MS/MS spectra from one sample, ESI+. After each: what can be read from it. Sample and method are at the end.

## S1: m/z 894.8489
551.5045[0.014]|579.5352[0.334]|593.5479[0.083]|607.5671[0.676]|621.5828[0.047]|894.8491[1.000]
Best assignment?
Level 3: TG 53:0 | C56H108O6 | [M+NH4]+. Only the total of carbons and double bonds is known. It comes off at 668 s.
Fragment ions: 894.8491: C56H112NO6+ (precursor); 621.5828: C40H77O4+; 607.5671: C39H75O4+; 593.5479: C38H73O4+; 579.5352: C37H71O4+

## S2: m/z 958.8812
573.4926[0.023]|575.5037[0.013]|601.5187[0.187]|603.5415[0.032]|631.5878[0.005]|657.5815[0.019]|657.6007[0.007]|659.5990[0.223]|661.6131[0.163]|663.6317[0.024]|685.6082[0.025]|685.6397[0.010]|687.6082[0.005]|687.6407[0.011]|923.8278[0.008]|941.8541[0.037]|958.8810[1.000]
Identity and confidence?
Lipid: TG 58:3 (C61H112O6, [M+NH4]+). Sum composition; the individual chains are not resolved. It comes off at 668 s.
Fragment ions: 958.8810: C61H116NO6+ (precursor); 941.8541: C61H113O6+ (NH3 lost); 663.6317: C43H83O4+; 661.6131: C43H81O4+; 659.5990: C43H79O4+; 657.5815: C43H77O4+; 601.5187: C39H69O4+; 575.5037: C37H67O4+

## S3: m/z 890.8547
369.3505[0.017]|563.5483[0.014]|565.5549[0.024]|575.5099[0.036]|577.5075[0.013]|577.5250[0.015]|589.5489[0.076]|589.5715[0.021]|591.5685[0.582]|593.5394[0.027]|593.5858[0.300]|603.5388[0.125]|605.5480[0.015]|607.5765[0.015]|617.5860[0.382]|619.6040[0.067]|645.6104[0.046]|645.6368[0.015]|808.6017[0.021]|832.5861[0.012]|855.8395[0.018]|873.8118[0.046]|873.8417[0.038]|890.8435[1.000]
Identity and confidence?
Tentative composition C57H112NO5+. It comes off at 673 s.
Fragment ions: 890.8435: C57H112NO5+ (precursor); 619.6040: C41H79O3+; 617.5860: C41H77O3+; 593.5858: C39H77O3+; 591.5685: C39H75O3+; 565.5549: C37H73O3+

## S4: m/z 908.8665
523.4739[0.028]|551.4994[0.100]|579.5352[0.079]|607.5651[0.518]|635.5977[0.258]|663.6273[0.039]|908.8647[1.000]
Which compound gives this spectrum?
triacylglycerol; TG 54:0; C57H110O6; [M+NH4]+. It comes off at 676 s.
Fragment ions: 908.8647: C57H114NO6+ (precursor); 663.6273: C43H83O4+; 635.5977: C41H79O4+; 607.5651: C39H75O4+; 579.5352: C37H71O4+; 523.4739: C33H63O4+

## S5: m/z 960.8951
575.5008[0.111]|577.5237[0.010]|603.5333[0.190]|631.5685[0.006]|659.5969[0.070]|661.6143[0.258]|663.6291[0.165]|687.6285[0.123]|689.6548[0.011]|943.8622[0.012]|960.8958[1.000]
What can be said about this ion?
Level 3: TG 58:2 | C61H114O6 | [M+NH4]+. Only the total of carbons and double bonds is known. It comes off at 679 s.
Fragment ions: 960.8958: C61H118NO6+ (precursor); 687.6285: C45H83O4+; 663.6291: C43H83O4+; 661.6143: C43H81O4+; 659.5969: C43H79O4+; 603.5333: C39H71O4+; 575.5008: C37H67O4+

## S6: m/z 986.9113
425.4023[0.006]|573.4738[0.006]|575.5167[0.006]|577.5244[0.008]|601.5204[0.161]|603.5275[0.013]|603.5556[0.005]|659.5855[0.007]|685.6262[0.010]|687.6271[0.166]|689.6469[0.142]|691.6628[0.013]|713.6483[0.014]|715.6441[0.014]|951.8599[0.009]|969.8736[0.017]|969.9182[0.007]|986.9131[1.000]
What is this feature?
triacylglycerol; TG 60:3; C63H116O6; [M+NH4]+. Sum composition; the individual chains are not resolved. It comes off at 684 s.
Fragment ions: 986.9131: C63H120NO6+ (precursor); 713.6483: C47H85O4+; 691.6628: C45H87O4+; 689.6469: C45H85O4+; 687.6271: C45H83O4+; 601.5204: C39H69O4+

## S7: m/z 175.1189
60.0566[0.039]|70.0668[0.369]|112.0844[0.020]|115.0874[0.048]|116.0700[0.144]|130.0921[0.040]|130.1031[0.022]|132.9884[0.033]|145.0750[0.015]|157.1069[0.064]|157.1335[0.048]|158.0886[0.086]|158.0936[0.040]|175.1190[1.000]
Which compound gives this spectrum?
Level 2: Arginine | C6H14N4O2 | [M+H]+ | N=C(N)NCCCC(N)C(=O)O. Class: Organic acids and derivatives / Carboxylic acids and derivatives. It comes off at 692 s.
Fragment ions: 175.1190: C6H15N4O2+ (precursor); 158.0936: C6H12N3O2+ (NH3 lost); 116.0700: C5H10NO2+ from *CCCC(N)C(=O)O; 115.0874: C5H11N2O+ (CH4N2O lost)

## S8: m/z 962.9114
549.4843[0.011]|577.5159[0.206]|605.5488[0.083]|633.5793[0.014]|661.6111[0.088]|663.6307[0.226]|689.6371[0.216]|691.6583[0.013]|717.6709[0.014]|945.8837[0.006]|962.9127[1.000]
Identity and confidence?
Lipid: TG 58:1 (C61H116O6, [M+NH4]+). It comes off at 694 s.
Fragment ions: 962.9127: C61H120NO6+ (precursor); 717.6709: C47H89O4+; 691.6583: C45H87O4+; 663.6307: C43H83O4+; 661.6111: C43H81O4+; 633.5793: C41H77O4+; 605.5488: C39H73O4+; 577.5159: C37H69O4+; 549.4843: C35H65O4+

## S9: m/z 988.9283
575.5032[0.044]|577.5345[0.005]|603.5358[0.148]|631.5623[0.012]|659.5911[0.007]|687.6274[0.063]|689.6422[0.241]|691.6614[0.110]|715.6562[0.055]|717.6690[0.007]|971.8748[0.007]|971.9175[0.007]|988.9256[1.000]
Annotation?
Level 3: TG 60:2 | C63H118O6 | [M+NH4]+. It comes off at 696 s.
Fragment ions: 988.9256: C63H122NO6+ (precursor); 715.6562: C47H87O4+; 691.6614: C45H87O4+; 689.6422: C45H85O4+; 687.6274: C45H83O4+; 631.5623: C41H75O4+; 603.5358: C39H71O4+; 575.5032: C37H67O4+

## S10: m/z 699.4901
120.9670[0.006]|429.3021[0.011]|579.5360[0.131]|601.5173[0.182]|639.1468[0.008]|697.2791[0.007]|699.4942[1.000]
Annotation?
Likely formula C37H73O8P ([M+Na]+, ion C37H73NaO8P+). Likely class: Glycerophospholipids. Estimated probability 0.99. It comes off at 709 s.
Fragment ions: 699.4942: C37H73NaO8P+ (precursor); 601.5173: C37H70NaO4+ (H3PO4 lost); 579.5360: C35H72NaO4+

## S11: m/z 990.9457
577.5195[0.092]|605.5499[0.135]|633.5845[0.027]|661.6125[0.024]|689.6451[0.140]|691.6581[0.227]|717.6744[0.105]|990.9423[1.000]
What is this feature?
Level 3: TG 60:1 | C63H120O6 | [M+NH4]+. Only the total of carbons and double bonds is known. It comes off at 710 s.
Fragment ions: 990.9423: C63H124NO6+ (precursor); 717.6744: C47H89O4+; 691.6581: C45H87O4+; 689.6451: C45H85O4+; 661.6125: C43H81O4+; 633.5845: C41H77O4+; 605.5499: C39H73O4+; 577.5195: C37H69O4+

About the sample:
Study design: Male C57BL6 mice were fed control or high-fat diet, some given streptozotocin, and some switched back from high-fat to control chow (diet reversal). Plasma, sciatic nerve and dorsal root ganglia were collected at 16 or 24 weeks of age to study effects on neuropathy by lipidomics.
Run type: pooled QC
Title: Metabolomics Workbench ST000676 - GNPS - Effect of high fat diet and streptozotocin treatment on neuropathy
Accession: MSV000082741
